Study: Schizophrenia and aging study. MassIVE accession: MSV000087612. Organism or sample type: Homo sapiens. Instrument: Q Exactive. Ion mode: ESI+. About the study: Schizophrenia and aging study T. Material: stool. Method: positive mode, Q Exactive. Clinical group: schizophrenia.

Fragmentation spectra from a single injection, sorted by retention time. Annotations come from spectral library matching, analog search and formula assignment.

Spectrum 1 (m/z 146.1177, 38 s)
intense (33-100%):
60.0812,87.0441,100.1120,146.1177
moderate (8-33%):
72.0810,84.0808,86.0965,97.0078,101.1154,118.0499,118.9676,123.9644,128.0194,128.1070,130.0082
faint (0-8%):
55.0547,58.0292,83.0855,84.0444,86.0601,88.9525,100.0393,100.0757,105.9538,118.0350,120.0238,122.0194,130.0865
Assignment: The ion is C7H16NO2+.
Fragment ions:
55.0547 C4H7+
58.0292 C2H4NO+
60.0812 C3H10N+
72.0810 C4H10N+
83.0855 C6H11+
84.0444 C4H6NO+
84.0808 C5H10N+
86.0601 C4H8NO+
86.0965 C5H12N+
87.0441 C4H7O2+
100.0757 C5H10NO+
100.1120 C6H14N+
128.1070 C7H14NO+
130.0865 C6H12NO2+
146.1177 C7H16NO2+ (precursor)

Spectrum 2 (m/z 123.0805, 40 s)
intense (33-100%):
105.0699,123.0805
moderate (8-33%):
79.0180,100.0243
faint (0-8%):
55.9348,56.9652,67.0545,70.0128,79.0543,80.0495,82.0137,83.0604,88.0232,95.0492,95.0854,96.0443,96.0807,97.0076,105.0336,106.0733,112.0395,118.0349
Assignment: C8H11O+; most likely C8H10O as [M+H]+. No structure assigned.
Fragment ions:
67.0545 C5H7+
79.0180 C5H3O+
79.0543 C6H7+
95.0492 C6H7O+
95.0854 C7H11+
105.0699 C8H9+
123.0805 C8H11O+ (precursor)

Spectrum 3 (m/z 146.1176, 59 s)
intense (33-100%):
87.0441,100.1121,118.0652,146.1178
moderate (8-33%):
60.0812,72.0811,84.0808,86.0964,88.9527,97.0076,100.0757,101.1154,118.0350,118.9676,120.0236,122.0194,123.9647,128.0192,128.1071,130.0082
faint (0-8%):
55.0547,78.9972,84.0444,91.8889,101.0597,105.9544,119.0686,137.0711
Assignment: The ion is C7H16NO2+.
Fragment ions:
55.0547 C4H7+
60.0812 C3H10N+
72.0811 C4H10N+
84.0444 C4H6NO+
84.0808 C5H10N+
86.0964 C5H12N+
87.0441 C4H7O2+
100.0757 C5H10NO+
100.1121 C6H14N+
101.0597 C5H9O2+
128.1071 C7H14NO+
146.1178 C7H16NO2+ (precursor)

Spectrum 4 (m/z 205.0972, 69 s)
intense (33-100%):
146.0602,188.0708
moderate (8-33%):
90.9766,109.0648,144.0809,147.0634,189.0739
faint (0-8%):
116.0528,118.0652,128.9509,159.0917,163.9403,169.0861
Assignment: Tentative: Tryptophan (C11H12N2O2, [M+H]+), NC(Cc1c[nH]c2ccccc12)C(=O)O, or a close isomer. The spectrum does not separate it from O=C(O)CNCc1c[nH]c2ccccc12. Belongs to Indoles and derivatives.
Fragment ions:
118.0652 C8H8N+
144.0809 C10H10N+
146.0602 C9H8NO+
159.0917 C10H11N2+
188.0708 C11H10NO2+

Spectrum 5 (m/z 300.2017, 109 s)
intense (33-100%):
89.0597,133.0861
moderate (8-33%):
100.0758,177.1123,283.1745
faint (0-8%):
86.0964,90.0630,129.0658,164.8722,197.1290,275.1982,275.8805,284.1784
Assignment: The ion is C12H30NO7+. Likely class: Organooxygen compounds.
Fragment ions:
89.0597 C4H9O2+
133.0861 C6H13O3+
283.1745 C12H27O7+

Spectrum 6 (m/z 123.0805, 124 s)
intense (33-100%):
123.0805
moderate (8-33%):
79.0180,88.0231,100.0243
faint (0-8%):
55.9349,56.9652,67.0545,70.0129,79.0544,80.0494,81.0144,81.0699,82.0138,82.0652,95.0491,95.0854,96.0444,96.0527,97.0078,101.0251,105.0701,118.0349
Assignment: C8H11O+; most likely C8H10O as [M+H]+. No structure assigned.
Fragment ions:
67.0545 C5H7+
79.0180 C5H3O+
79.0544 C6H7+
81.0699 C6H9+
95.0491 C6H7O+
95.0854 C7H11+
105.0701 C8H9+
123.0805 C8H11O+ (precursor)

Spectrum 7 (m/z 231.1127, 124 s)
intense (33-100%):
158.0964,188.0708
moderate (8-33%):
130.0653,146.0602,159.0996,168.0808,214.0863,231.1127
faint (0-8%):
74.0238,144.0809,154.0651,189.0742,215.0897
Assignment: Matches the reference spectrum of Tetrahydroharman-3-carboxylic acid. Formula C13H14N2O2, ion [M+H]+, structure CC1NC(C(=O)O)Cc2c1[nH]c1ccccc21. Class: Alkaloids and derivatives / Harmala alkaloids.
Fragment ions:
74.0238 C2H4NO2+
130.0653 C9H8N+ indolylmethyl (quinolinium)
144.0809 C10H10N+
146.0602 C9H8NO+
154.0651 C11H8N+
158.0964 C11H12N+
168.0808 C12H10N+
188.0708 C11H10NO2+
214.0863 C13H12NO2+
231.1127 C13H15N2O2+ (precursor)

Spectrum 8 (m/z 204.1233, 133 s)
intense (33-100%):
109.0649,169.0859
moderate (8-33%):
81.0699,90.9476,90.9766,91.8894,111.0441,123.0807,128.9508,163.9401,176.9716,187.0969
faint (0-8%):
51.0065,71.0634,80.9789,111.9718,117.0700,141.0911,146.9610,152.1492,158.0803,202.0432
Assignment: C9H18NO4+; most likely C9H14O4 as [M+NH4]+. No structure assigned.
Fragment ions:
81.0699 C6H9+
109.0649 C7H9O+
111.0441 C6H7O2+
123.0807 C8H11O+
141.0911 C8H13O2+
158.0803 C7H12NO3+
169.0859 C9H13O3+
187.0969 C9H15O4+
Possible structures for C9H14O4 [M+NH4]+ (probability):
1,1-Cyclopentanediacetic acid, O=C(O)CC1(CC(=O)O)CCCC1 35%
not listed 65%

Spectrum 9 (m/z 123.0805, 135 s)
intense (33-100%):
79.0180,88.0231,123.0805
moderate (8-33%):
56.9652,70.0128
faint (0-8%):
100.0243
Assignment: C8H11O+; most likely C8H10O as [M+H]+. No structure assigned.
Fragment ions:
79.0180 C5H3O+
123.0805 C8H11O+ (precursor)

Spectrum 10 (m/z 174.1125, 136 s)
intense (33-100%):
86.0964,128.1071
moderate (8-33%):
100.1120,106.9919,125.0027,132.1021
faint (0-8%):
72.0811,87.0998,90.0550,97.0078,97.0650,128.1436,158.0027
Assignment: C8H16NO3+; most likely C8H15NO3 as [M+H]+. No structure assigned. Likely class: Carboxylic acids and derivatives.
Fragment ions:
72.0811 C4H10N+
86.0964 C5H12N+
90.0550 C3H8NO2+
97.0650 C6H9O+
100.1120 C6H14N+
128.1071 C7H14NO+
132.1021 C6H14NO2+
Possible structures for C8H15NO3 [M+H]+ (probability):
N-acetyl-l-leucine, CC(=O)NC(CC(C)C)C(=O)O 44%
N-Acetyl-allo-isoleucine, CCC(C)C(NC(C)=O)C(=O)O 7%
N-acetyl-d-norleucine, CCCCC(NC(C)=O)C(=O)O 6%
not listed 43%

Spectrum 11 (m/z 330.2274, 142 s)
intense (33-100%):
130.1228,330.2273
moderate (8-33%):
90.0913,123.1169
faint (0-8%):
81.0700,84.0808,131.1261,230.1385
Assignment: C17H32NO5+; most likely C17H31NO5 as [M+H]+. No structure assigned.
Fragment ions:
81.0700 C6H9+
84.0808 C5H10N+
90.0913 C4H12NO+
123.1169 C9H15+
130.1228 C7H16NO+
230.1385 C11H20NO4+
330.2273 C17H32NO5+ (precursor)

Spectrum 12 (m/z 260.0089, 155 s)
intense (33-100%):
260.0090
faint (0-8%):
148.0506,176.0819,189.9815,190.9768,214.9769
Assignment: No annotation.
